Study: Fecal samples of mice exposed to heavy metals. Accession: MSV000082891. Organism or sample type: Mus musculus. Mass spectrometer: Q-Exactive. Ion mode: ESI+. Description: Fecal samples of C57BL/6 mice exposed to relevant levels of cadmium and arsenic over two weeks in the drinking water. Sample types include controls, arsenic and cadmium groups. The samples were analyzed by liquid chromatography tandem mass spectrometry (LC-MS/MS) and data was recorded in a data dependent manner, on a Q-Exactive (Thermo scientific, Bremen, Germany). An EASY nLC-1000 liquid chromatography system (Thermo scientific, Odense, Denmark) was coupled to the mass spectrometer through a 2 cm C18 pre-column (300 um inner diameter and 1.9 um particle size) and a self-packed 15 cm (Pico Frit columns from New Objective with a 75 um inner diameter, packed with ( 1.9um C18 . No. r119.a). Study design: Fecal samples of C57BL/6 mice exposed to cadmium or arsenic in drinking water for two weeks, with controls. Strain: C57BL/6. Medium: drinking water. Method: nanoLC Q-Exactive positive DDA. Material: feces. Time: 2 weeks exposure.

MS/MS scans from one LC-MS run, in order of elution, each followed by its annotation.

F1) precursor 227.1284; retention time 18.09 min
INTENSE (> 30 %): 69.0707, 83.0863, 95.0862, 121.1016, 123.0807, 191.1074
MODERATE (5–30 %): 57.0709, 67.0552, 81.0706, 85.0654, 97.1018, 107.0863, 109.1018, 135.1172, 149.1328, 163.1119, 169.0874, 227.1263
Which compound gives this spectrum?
Ion C12H19O4+, likely [M+H]+ of C12H18O4; structure open. Estimated probability 0.92.
Structure candidates for C12H18O4 [M+H]+, most likely first: bis(prop-2-enyl) hexanedioate, C=CCOC(=O)CCCCC(=O)OCC=C (36%); bis(prop-2-enyl) 2-propylpropanedioate, C=CCOC(=O)C(CCC)C(=O)OCC=C (6%); [(2E,6E)-8-acetyloxyocta-2,6-dienyl] acetate, CC(=O)OCC=CCCC=CCOC(C)=O (6%); not listed (52%)
Peak assignments: 227.1263 = C12H19O4+ (precursor); 191.1074 = C12H15O2+; 169.0874 = C9H13O3+; 163.1119 = C11H15O+; 149.1328 = C11H17+; 135.1172 = C10H15+; 123.0807 = C8H11O+; 121.1016 = C9H13+; 109.1018 = C8H13+; 107.0863 = C8H11+; 97.1018 = C7H13+; 95.0862 = C7H11+; 85.0654 = C5H9O+; 83.0863 = C6H11+; 81.0706 = C6H9+; 69.0707 = C5H9+; 67.0552 = C5H7+; 57.0709 = C4H9+

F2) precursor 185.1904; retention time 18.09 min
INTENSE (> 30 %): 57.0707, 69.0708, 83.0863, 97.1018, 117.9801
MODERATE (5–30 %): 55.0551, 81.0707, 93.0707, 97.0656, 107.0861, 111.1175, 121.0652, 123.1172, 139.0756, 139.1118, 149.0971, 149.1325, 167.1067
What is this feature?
Ion C12H25O+, likely [M+H]+ of C12H24O; structure open. Estimated probability 0.95.
Peak assignments: 123.1172 = C9H15+; 111.1175 = C8H15+; 97.1018 = C7H13+; 83.0863 = C6H11+; 81.0707 = C6H9+; 69.0708 = C5H9+; 57.0707 = C4H9+; 55.0551 = C4H7+

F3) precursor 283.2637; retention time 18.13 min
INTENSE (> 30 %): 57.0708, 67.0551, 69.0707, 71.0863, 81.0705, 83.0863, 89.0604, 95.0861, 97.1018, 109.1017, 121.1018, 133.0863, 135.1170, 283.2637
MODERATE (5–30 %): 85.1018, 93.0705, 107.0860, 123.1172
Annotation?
The ion is C18H35O2+. Estimated probability 1.00.
Peak assignments: 283.2637 = C18H35O2+ (precursor); 135.1170 = C10H15+; 123.1172 = C9H15+; 121.1018 = C9H13+; 109.1017 = C8H13+; 107.0860 = C8H11+; 97.1018 = C7H13+; 95.0861 = C7H11+; 93.0705 = C7H9+; 85.1018 = C6H13+; 83.0863 = C6H11+; 81.0705 = C6H9+; 71.0863 = C5H11+; 69.0707 = C5H9+; 67.0551 = C5H7+; 57.0708 = C4H9+

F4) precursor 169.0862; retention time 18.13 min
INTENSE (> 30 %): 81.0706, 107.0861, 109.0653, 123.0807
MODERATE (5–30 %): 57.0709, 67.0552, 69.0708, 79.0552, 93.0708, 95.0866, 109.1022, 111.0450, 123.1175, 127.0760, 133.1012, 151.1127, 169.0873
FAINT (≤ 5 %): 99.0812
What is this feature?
The ion is C9H13O3+. Estimated probability 0.99.
Peak assignments: 169.0873 = C9H13O3+ (precursor); 127.0760 = C7H11O2+; 123.0807 = C8H11O+; 111.0450 = C6H7O2+; 109.0653 = C7H9O+; 107.0861 = C8H11+; 99.0812 = C6H11O+; 95.0866 = C7H11+; 93.0708 = C7H9+; 81.0706 = C6H9+; 79.0552 = C6H7+; 69.0708 = C5H9+; 67.0552 = C5H7+; 57.0709 = C4H9+

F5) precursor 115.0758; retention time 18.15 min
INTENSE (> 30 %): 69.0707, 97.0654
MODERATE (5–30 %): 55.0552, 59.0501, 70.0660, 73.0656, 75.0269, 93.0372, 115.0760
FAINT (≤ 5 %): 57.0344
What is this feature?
Ion C6H11O2+, likely [M+H]+ of C6H10O2; structure open. Estimated probability 0.98.
Structure candidates for C6H10O2 [M+H]+, most likely first: hex-4-enoic acid, CC=CCCC(=O)O (7%); 4-methyl-4-pentenoic acid, C=C(C)CCC(=O)O (5%); Hexane-2,5-dione, CC(=O)CCC(C)=O (5%); not listed (83%)
Peak assignments: 115.0760 = C6H11O2+ (precursor); 97.0654 = C6H9O+; 73.0656 = C4H9O+; 69.0707 = C5H9+; 59.0501 = C3H7O+; 57.0344 = C3H5O+; 55.0552 = C4H7+

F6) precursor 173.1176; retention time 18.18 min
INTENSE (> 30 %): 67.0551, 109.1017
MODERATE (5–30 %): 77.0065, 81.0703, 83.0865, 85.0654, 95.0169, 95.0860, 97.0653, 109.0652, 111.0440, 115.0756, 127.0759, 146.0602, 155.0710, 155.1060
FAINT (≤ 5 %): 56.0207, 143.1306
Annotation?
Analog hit: FA 9:2 | [M+H]+ | delta +18.0106 | +H2O. 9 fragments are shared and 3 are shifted. That gives C9H17O3+. The formula is firmer than the structure.
Peak assignments: 127.0759 = C7H11O2+; 115.0756 = C6H11O2+; 109.1017 = C8H13+; 109.0652 = C7H9O+; 97.0653 = C6H9O+; 95.0860 = C7H11+; 85.0654 = C5H9O+; 83.0865 = C6H11+; 81.0703 = C6H9+; 67.0551 = C5H7+

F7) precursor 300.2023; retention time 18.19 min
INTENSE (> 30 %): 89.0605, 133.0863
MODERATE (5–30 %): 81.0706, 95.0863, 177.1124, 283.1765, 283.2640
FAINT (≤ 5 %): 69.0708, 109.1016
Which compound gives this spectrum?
[M+NH4]+ of C12H26O7: Hexaethylene glycol, OCCOCCOCCOCCOCCOCCO. Class: Organooxygen compounds. Estimated probability 0.90.
Structure candidates for C12H26O7 [M+NH4]+, most likely first: Hexaethylene glycol, OCCOCCOCCOCCOCCOCCO (90%); not listed (10%)
Peak assignments: 283.1765 = C12H27O7+; 133.0863 = C6H13O3+ (piece *CCOCCOCCO); 109.1016 = C8H13+; 95.0863 = C7H11+; 89.0605 = C4H9O2+ (piece *CCOCCO); 81.0706 = C6H9+; 69.0708 = C5H9+

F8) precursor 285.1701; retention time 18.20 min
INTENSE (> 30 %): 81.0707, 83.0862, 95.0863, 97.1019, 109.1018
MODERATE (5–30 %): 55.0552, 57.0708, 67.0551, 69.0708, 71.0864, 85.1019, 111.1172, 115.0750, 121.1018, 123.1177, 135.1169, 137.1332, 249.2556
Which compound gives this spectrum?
The ion is C15H25O5+. This ion alone may not settle the call. Estimated probability 0.95.
Peak assignments: 137.1332 = C10H17+; 135.1169 = C10H15+; 123.1177 = C9H15+; 121.1018 = C9H13+; 115.0750 = C6H11O2+; 111.1172 = C8H15+; 109.1018 = C8H13+; 97.1019 = C7H13+; 95.0863 = C7H11+; 85.1019 = C6H13+; 83.0862 = C6H11+; 81.0707 = C6H9+; 71.0864 = C5H11+; 69.0708 = C5H9+; 67.0551 = C5H7+; 57.0708 = C4H9+; 55.0552 = C4H7+

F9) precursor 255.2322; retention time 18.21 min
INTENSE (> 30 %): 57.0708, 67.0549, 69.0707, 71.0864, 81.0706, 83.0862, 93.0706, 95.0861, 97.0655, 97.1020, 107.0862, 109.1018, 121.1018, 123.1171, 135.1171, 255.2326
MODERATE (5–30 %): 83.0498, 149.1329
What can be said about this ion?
The ion is C16H31O2+. Estimated probability 1.00.
Peak assignments: 255.2326 = C16H31O2+ (precursor); 135.1171 = C10H15+; 123.1171 = C9H15+; 121.1018 = C9H13+; 109.1018 = C8H13+; 107.0862 = C8H11+; 97.1020 = C7H13+; 97.0655 = C6H9O+; 95.0861 = C7H11+; 93.0706 = C7H9+; 83.0862 = C6H11+; 83.0498 = C5H7O+; 81.0706 = C6H9+; 71.0864 = C5H11+; 69.0707 = C5H9+; 67.0549 = C5H7+; 57.0708 = C4H9+

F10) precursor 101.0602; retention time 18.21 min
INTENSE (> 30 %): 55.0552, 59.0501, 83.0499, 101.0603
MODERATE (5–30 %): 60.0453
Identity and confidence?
The ion is C5H9O2+. Class: Lactones. May be an in-source fragment. Estimated probability 1.00.
Peak assignments: 101.0603 = C5H9O2+ (precursor); 83.0499 = C5H7O+; 59.0501 = C3H7O+; 55.0552 = C4H7+

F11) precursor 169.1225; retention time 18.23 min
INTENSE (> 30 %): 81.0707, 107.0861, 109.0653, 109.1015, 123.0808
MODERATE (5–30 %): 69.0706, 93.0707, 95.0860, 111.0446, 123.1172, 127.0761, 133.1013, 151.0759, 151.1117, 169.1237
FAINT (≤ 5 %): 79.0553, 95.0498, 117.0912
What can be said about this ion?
The ion is C10H17O2+. Estimated probability 1.00.
Peak assignments: 169.1237 = C10H17O2+ (precursor); 151.1117 = C10H15O+; 133.1013 = C10H13+; 127.0761 = C7H11O2+; 123.1172 = C9H15+; 123.0808 = C8H11O+; 117.0912 = C6H13O2+; 111.0446 = C6H7O2+; 109.1015 = C8H13+; 109.0653 = C7H9O+; 107.0861 = C8H11+; 95.0860 = C7H11+; 95.0498 = C6H7O+; 93.0707 = C7H9+; 81.0707 = C6H9+; 79.0553 = C6H7+; 69.0706 = C5H9+

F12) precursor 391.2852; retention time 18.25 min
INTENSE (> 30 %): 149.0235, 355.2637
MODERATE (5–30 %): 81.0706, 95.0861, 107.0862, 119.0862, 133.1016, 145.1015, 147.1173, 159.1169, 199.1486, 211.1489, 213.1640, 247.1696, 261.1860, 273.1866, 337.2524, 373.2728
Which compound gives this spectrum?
The ion is C24H39O4+. Class: Steroids and steroid derivatives. Estimated probability 1.00.
Peak assignments: 355.2637 = C24H35O2+; 273.1866 = C18H25O2+; 261.1860 = C17H25O2+; 247.1696 = C16H23O2+; 213.1640 = C16H21+; 211.1489 = C16H19+; 199.1486 = C15H19+; 159.1169 = C12H15+; 149.0235 = C8H5O3+; 147.1173 = C11H15+; 145.1015 = C11H13+; 133.1016 = C10H13+; 119.0862 = C9H11+; 107.0862 = C8H11+; 95.0861 = C7H11+; 81.0706 = C6H9+

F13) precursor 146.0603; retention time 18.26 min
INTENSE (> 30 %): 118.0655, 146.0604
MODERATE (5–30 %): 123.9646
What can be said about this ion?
The ion is C9H8NO+. Estimated probability 1.00.
Peak assignments: 146.0604 = C9H8NO+ (precursor); 118.0655 = C8H8N+

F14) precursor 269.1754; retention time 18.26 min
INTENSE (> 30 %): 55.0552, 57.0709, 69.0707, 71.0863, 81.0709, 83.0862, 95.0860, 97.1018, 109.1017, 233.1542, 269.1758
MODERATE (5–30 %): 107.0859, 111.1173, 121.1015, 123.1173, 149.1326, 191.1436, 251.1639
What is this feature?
The ion is C15H25O4+. Estimated probability 0.99.
Peak assignments: 269.1758 = C15H25O4+ (precursor); 233.1542 = C15H21O2+; 191.1436 = C13H19O+; 149.1326 = C11H17+; 123.1173 = C9H15+; 121.1015 = C9H13+; 111.1173 = C8H15+; 109.1017 = C8H13+; 107.0859 = C8H11+; 97.1018 = C7H13+; 95.0860 = C7H11+; 83.0862 = C6H11+; 81.0709 = C6H9+; 71.0863 = C5H11+; 69.0707 = C5H9+; 57.0709 = C4H9+; 55.0552 = C4H7+

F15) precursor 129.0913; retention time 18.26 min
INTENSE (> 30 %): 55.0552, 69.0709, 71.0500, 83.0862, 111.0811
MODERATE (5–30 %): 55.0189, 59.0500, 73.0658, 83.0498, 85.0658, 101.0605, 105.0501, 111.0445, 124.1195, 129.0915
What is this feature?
Ion C7H13O2+, likely [M+H]+ of C7H12O2; structure open. Estimated probability 0.89.
Peak assignments: 129.0915 = C7H13O2+ (precursor); 111.0811 = C7H11O+; 101.0605 = C5H9O2+; 85.0658 = C5H9O+; 83.0862 = C6H11+; 83.0498 = C5H7O+; 73.0658 = C4H9O+; 71.0500 = C4H7O+; 69.0709 = C5H9+; 59.0500 = C3H7O+; 55.0552 = C4H7+; 55.0189 = C3H3O+

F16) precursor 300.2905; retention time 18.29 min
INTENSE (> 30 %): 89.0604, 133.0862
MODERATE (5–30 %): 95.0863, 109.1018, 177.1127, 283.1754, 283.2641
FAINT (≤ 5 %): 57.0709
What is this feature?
The ion is C18H38NO2+. Estimated probability 1.00.
Peak assignments: 283.2641 = C18H35O2+; 109.1018 = C8H13+; 95.0863 = C7H11+; 57.0709 = C4H9+

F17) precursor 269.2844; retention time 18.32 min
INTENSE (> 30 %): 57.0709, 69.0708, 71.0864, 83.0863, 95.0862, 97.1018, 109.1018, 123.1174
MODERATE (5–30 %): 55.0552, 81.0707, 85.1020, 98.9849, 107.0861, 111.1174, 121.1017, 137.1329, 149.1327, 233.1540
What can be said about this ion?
Ion C18H37O+, likely [M+H]+ of C18H36O; structure open. Estimated probability 0.90.
Peak assignments: 137.1329 = C10H17+; 123.1174 = C9H15+; 111.1174 = C8H15+; 109.1018 = C8H13+; 97.1018 = C7H13+; 95.0862 = C7H11+; 85.1020 = C6H13+; 83.0863 = C6H11+; 81.0707 = C6H9+; 71.0864 = C5H11+; 69.0708 = C5H9+; 57.0709 = C4H9+; 55.0552 = C4H7+

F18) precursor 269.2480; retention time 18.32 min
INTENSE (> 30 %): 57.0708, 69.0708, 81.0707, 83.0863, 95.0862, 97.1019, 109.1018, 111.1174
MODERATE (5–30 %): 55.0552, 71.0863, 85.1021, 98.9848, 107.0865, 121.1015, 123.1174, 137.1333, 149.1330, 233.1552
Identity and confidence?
The ion is C17H33O2+. Estimated probability 1.00.
Peak assignments: 137.1333 = C10H17+; 123.1174 = C9H15+; 121.1015 = C9H13+; 111.1174 = C8H15+; 109.1018 = C8H13+; 107.0865 = C8H11+; 97.1019 = C7H13+; 95.0862 = C7H11+; 85.1021 = C6H13+; 83.0863 = C6H11+; 81.0707 = C6H9+; 71.0863 = C5H11+; 69.0708 = C5H9+; 57.0708 = C4H9+; 55.0552 = C4H7+

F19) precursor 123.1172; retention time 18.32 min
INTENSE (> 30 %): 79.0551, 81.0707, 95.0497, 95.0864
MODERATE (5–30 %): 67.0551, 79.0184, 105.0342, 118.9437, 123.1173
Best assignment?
The ion is C9H15+. Estimated probability 1.00.
Peak assignments: 123.1173 = C9H15+ (precursor); 95.0864 = C7H11+; 81.0707 = C6H9+; 79.0551 = C6H7+; 67.0551 = C5H7+

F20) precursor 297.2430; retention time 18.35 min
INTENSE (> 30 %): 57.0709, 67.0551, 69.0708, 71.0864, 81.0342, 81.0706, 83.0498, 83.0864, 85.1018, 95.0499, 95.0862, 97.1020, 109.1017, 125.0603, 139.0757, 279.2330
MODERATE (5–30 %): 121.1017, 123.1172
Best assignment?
The ion is C18H33O3+. Estimated probability 1.00.
Peak assignments: 279.2330 = C18H31O2+; 139.0757 = C8H11O2+; 125.0603 = C7H9O2+; 123.1172 = C9H15+; 121.1017 = C9H13+; 109.1017 = C8H13+; 97.1020 = C7H13+; 95.0862 = C7H11+; 95.0499 = C6H7O+; 85.1018 = C6H13+; 83.0864 = C6H11+; 83.0498 = C5H7O+; 81.0706 = C6H9+; 81.0342 = C5H5O+; 71.0864 = C5H11+; 69.0708 = C5H9+; 67.0551 = C5H7+; 57.0709 = C4H9+
